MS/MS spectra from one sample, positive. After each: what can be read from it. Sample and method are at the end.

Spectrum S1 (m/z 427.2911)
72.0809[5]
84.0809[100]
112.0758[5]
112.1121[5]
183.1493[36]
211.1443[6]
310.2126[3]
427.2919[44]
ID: Ion C21H39N4O5+; neutral C21H38N4O5, RDBE 5; structure open. It comes off at 1.7 min. Collision energy 53.
Annotated peaks: m/z 427.2919 C21H39N4O5+ precursor | m/z 211.1443 C11H19N2O2+ | m/z 183.1493 C10H19N2O+ | m/z 112.1121 C7H14N+ | m/z 112.0758 C6H10NO+ | m/z 84.0809 C5H10N+ | m/z 72.0809 C4H10N+

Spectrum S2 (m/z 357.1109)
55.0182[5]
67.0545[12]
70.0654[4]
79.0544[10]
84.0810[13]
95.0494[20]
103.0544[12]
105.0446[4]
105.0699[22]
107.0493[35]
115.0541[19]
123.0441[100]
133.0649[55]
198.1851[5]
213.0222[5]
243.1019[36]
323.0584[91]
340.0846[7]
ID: Ion formula C15H21N2O6S+; adduct and structure open. Another ion of the same compound would help confirm this. Estimated probability 0.93. It comes off at 1.7 min. Collision energy 53.
Annotated peaks: m/z 340.0846 C15H18NO6S+ | m/z 213.0222 C9H9O4S+ | m/z 133.0649 C9H9O+ | m/z 123.0441 C7H7O2+ | m/z 115.0541 C9H7+ | m/z 107.0493 C7H7O+ | m/z 105.0699 C8H9+ | m/z 105.0446 C6H5N2+ | m/z 103.0544 C8H7+ | m/z 95.0494 C6H7O+ | m/z 84.0810 C5H10N+ | m/z 79.0544 C6H7+ | m/z 70.0654 C4H8N+ | m/z 67.0545 C5H7+ | m/z 55.0182 C3H3O+

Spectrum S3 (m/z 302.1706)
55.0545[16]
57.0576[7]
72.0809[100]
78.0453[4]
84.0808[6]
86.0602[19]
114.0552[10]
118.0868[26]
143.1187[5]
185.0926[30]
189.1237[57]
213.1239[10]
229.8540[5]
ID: Ion C13H24N3O5+, likely [M+H]+ of C13H23N3O5; structure open. Estimated probability 0.96. It comes off at 1.7 min. Collision energy 53.
Annotated peaks: m/z 213.1239 C10H17N2O3+ | m/z 189.1237 C8H17N2O3+ | m/z 185.0926 C8H13N2O3+ | m/z 143.1187 C7H15N2O+ | m/z 118.0868 C5H12NO2+ | m/z 114.0552 C5H8NO2+ | m/z 86.0602 C4H8NO+ | m/z 84.0808 C5H10N+ | m/z 72.0809 C4H10N+ | m/z 55.0545 C4H7+
Candidates for C13H23N3O5 [M+H]+, with the chance of each: CC(=O)NC(C)C(=O)NC(C)C(=O)NC(C(=O)O)C(C)C (in silico) 14% | none of these 86%

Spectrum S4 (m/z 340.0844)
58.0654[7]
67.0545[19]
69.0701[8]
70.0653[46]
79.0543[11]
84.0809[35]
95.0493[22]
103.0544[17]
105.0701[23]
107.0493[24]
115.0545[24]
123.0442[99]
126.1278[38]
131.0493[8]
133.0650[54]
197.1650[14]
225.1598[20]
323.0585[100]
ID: Ion formula C15H18NO6S+; adduct and structure open. Estimated probability 0.95. It comes off at 1.7 min. Collision energy 53.
Annotated peaks: m/z 323.0585 C15H15O6S+ | m/z 133.0650 C9H9O+ | m/z 131.0493 C9H7O+ | m/z 123.0442 C7H7O2+ | m/z 115.0545 C9H7+ | m/z 107.0493 C7H7O+ | m/z 105.0701 C8H9+ | m/z 103.0544 C8H7+ | m/z 95.0493 C6H7O+ | m/z 79.0543 C6H7+ | m/z 69.0701 C5H9+ | m/z 67.0545 C5H7+

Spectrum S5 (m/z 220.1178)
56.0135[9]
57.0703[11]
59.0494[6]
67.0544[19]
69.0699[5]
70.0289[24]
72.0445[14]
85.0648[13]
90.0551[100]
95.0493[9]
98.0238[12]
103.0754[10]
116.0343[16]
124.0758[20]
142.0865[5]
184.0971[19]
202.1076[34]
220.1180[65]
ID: [M+H]+ of pantothenic acid (C9H17NO5); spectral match. C(=O)(NCCC(=O)O)C(O)C(C)(C)CO. Belongs to Organic oxygen compounds > Organooxygen compounds. It comes off at 1.7 min. Collision energy 53.
Annotated peaks: m/z 220.1180 C9H18NO5+ precursor | m/z 202.1076 C9H16NO4+ | m/z 184.0971 C9H14NO3+ | m/z 142.0865 C7H12NO2+ | m/z 124.0758 C7H10NO+ | m/z 116.0343 C4H6NO3+ (piece *C(=O)NCCC(=O)O) | m/z 103.0754 C5H11O2+ (piece *C(O)C(C)(C)CO) | m/z 98.0238 C4H4NO2+ | m/z 95.0493 C6H7O+ | m/z 90.0551 C3H8NO2+ | m/z 85.0648 C5H9O+ | m/z 72.0445 C3H6NO+ | m/z 70.0289 C3H4NO+ | m/z 69.0699 C5H9+ | m/z 67.0544 C5H7+ | m/z 59.0494 C3H7O+ | m/z 57.0703 C4H9+

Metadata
Organism or sample type: Mus musculus
Acquired on: Thermo Q Exactive Orbitrap
Study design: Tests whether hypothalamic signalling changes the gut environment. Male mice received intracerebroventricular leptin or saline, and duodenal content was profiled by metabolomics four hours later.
Run details: dose: 3 µg per mouse; material: duodenum intestinal content; treatment: intracerebroventricular leptin; time: 4 h after injection; sample source: Intestinal content
Project: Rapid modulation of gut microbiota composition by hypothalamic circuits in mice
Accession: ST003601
